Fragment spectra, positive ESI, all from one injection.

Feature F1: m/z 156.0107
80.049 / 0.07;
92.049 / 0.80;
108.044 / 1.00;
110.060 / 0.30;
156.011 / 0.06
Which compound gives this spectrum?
[M+H-H2O]+ of C6H7NO3S: Sulfanilic acid, Nc1ccc(S(=O)(=O)O)cc1. Likely class: Benzene and substituted derivatives. Estimated probability 0.96. Elutes at 2.8 min.
Candidates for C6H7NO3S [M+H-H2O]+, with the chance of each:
- 0.96 Sulfanilic acid, Nc1ccc(S(=O)(=O)O)cc1
- 0.04 not listed
Annotated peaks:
- 80.049 C5H6N+ (loss of CO2S)
- 92.049 C6H6N+ (*c1ccc(N)cc1)
- 108.044 C6H6NO+ (loss of OS)
- 156.011 C6H6NO2S+ (precursor)

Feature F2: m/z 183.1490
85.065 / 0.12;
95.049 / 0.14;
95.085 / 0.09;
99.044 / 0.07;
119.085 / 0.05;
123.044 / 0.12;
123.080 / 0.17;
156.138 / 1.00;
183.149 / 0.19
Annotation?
Ion formula probably C10H19N2O+. Estimated probability 0.84. Elutes at 3.3 min.
Annotated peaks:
- 85.065 C5H9O+ (loss of C5H10N2)
- 95.049 C6H7O+ (loss of C4H12N2)
- 95.085 C7H11+ (loss of C3H8N2O)
- 119.085 C9H11+ (loss of CH8N2O)
- 123.080 C8H11O+ (loss of C2H8N2)
- 156.138 C9H18NO+ (loss of HCN)
- 183.149 C10H19N2O+ (precursor)

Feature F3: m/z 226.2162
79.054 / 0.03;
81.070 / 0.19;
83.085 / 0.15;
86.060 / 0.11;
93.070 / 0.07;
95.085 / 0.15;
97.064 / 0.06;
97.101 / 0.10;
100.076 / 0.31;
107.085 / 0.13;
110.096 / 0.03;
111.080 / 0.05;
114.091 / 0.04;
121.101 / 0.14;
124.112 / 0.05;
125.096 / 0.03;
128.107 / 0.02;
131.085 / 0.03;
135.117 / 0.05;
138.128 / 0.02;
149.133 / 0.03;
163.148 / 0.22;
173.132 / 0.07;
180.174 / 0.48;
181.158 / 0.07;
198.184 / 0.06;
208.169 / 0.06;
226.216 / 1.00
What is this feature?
Composition C14H28NO+; not identified further. Estimated probability 0.99. Elutes at 4.1 min.
Annotated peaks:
- 79.054 C6H7+
- 81.070 C6H9+
- 83.085 C6H11+
- 86.060 C4H8NO+
- 93.070 C7H9+
- 95.085 C7H11+
- 97.064 C6H9O+
- 97.101 C7H13+
- 100.076 C5H10NO+
- 107.085 C8H11+
- 110.096 C7H12N+
- 111.080 C7H11O+
- 114.091 C6H12NO+
- 121.101 C9H13+
- 124.112 C8H14N+
- 125.096 C8H13O+
- 128.107 C7H14NO+ (loss of C7H14)
- 138.128 C9H16N+ (loss of C5H12O)
- 149.133 C11H17+ (loss of C3H11NO)
- 163.148 C12H19+ (loss of C2H9NO)
- 180.174 C12H22N+ (loss of C2H6O)
- 181.158 C12H21O+ (loss of C2H7N)
- 198.184 C12H24NO+ (loss of C2H4)
- 226.216 C14H28NO+ (precursor)

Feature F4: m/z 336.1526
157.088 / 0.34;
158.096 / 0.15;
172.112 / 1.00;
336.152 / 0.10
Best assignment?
Ion C20H22N3S+, likely [M+H]+ of C20H21N3S; structure open. Estimated probability 0.78. Elutes at 4.6 min.
Annotated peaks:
- 157.088 C11H11N+•
- 158.096 C11H12N+
- 172.112 C12H14N+
- 336.152 C20H22N3S+ (precursor)

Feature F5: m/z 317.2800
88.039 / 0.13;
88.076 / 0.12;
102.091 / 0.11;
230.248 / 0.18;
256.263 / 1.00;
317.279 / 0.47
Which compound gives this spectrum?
Composition C17H37N2O3+; not identified further. Estimated probability 0.97. Elutes at 4.7 min.
Candidates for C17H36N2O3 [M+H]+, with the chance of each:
- 0.11 CCCCCCCCCCCCN(CCO)CCOC(N)=O (in silico)
- 0.89 not listed
Annotated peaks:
- 88.039 C3H6NO2+
- 88.076 C4H10NO+
- 102.091 C5H12NO+
- 230.248 C14H32NO+ (loss of C3H5NO2)
- 256.263 C16H34NO+ (loss of CH3NO2)
- 317.279 C17H37N2O3+ (precursor)

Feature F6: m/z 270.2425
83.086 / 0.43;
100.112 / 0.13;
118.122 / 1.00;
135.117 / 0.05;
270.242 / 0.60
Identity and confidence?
Composition C16H32NO2+; not identified further. Estimated probability 1.00. Elutes at 4.8 min.
Annotated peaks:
- 83.086 C6H11+
- 100.112 C6H14N+
- 118.122 C6H16NO+
- 135.117 C10H15+
- 270.242 C16H32NO2+ (precursor)

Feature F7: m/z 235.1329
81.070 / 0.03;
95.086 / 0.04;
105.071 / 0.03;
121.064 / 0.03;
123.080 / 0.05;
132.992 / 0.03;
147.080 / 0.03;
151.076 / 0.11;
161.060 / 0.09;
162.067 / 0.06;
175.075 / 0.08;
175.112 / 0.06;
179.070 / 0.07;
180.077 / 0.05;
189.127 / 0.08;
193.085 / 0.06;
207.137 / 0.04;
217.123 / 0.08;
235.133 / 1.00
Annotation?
Composition C14H19O3+; not identified further. Estimated probability 0.99. Elutes at 5.1 min.
Annotated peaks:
- 81.070 C6H9+
- 95.086 C7H11+
- 105.071 C8H9+
- 121.064 C8H9O+
- 123.080 C8H11O+
- 147.080 C10H11O+ (loss of C4H8O2)
- 151.076 C9H11O2+ (loss of C5H8O)
- 161.060 C10H9O2+ (loss of C4H10O)
- 162.067 C10H10O2+•
- 175.075 C11H11O2+ (loss of C3H8O)
- 175.112 C12H15O+ (loss of C2H4O2)
- 179.070 C10H11O3+ (loss of C4H8)
- 180.077 C10H12O3+•
- 189.127 C13H17O+ (loss of CH2O2)
- 193.085 C11H13O3+ (loss of C3H6)
- 207.137 C13H19O2+ (loss of CO)
- 217.123 C14H17O2+ (loss of H2O)
- 235.133 C14H19O3+ (precursor)

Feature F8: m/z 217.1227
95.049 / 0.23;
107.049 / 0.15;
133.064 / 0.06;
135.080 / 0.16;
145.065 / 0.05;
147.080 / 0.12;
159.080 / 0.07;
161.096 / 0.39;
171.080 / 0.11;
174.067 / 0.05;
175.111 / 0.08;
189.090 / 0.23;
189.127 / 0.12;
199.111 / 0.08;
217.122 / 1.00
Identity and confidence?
Composition C14H17O2+; not identified further. Estimated probability 0.99. Elutes at 5.1 min.
Annotated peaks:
- 95.049 C6H7O+
- 107.049 C7H7O+
- 133.064 C9H9O+ (loss of C5H8O)
- 135.080 C9H11O+ (loss of C5H6O)
- 145.065 C10H9O+ (loss of C4H8O)
- 147.080 C10H11O+ (loss of C4H6O)
- 159.080 C11H11O+ (loss of C3H6O)
- 161.096 C11H13O+ (loss of C3H4O)
- 171.080 C12H11O+ (loss of C2H6O)
- 174.067 C11H10O2+•
- 175.111 C12H15O+ (loss of C2H2O)
- 189.090 C12H13O2+ (loss of C2H4)
- 189.127 C13H17O+ (loss of CO)
- 199.111 C14H15O+ (loss of H2O)
- 217.122 C14H17O2+ (precursor)

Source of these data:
Instrument: Q Exactive
This injection: run type: blank
Data set: Homechem LCMS data
MassIVE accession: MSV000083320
